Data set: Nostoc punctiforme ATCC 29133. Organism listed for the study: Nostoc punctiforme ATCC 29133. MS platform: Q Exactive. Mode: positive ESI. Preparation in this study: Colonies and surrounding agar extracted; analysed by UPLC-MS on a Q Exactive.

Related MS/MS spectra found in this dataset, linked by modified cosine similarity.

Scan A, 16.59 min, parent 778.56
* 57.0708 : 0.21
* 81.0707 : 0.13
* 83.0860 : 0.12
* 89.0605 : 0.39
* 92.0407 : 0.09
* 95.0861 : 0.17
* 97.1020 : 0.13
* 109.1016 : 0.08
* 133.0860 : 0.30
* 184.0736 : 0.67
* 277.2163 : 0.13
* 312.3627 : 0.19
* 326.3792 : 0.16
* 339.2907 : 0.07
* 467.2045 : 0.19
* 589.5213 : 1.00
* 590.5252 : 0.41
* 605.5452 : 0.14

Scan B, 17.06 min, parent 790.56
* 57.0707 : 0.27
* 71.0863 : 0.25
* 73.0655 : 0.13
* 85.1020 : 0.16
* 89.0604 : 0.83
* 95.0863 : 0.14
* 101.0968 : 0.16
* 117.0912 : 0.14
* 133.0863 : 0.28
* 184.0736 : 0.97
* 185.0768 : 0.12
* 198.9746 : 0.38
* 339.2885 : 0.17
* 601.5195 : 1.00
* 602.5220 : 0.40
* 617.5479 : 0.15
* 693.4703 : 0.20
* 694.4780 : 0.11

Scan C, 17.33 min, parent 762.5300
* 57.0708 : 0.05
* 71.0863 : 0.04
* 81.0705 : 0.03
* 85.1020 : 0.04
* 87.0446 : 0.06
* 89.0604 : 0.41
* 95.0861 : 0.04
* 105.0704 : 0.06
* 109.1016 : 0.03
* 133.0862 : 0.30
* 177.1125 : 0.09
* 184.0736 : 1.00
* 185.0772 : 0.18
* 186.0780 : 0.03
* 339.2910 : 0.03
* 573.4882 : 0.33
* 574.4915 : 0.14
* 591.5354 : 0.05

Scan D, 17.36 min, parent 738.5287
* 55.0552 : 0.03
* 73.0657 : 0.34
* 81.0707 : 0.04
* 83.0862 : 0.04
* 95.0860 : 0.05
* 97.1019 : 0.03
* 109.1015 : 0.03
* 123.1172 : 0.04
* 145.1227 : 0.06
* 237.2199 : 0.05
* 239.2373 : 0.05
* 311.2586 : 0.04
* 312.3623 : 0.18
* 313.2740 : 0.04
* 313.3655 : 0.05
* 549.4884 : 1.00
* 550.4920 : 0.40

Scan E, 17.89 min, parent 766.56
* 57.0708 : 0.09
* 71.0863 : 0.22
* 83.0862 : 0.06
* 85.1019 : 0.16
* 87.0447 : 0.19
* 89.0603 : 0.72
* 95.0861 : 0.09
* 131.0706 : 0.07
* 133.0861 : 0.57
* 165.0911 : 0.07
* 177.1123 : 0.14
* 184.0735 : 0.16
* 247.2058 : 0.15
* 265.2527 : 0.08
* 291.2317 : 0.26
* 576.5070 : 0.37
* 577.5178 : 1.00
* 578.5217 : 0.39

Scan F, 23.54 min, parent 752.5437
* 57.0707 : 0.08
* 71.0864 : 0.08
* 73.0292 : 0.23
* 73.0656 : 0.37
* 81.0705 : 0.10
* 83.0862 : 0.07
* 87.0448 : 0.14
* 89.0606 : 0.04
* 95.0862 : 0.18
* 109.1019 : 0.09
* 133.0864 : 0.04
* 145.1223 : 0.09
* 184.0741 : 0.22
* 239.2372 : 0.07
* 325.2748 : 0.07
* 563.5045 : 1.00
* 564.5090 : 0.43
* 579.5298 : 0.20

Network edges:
B = E +C2 (24.0000)
B = C +C2H4 (28.0300)
A = C +CH4 (16.0300)
A = F +C2H2 (26.0163)
F = D +CH2 (14.0150)

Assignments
E: Lipid: PG 34:1 (C40H77O10P, [M+NH4]+).
B: Precursor ion composition C42H81NO10P+; no structure assigned.
C: Formula only (level 4): ion C40H77NO10P+; adduct uncertain.
A: Formula only (level 4): ion C41H81NO10P+; adduct uncertain.
F: Precursor ion composition C39H79NO10P+; no structure assigned.
D: phosphatidylglycerol (or its isomer BMP); PG 32:1; C38H73O10P; [M+NH4]+.
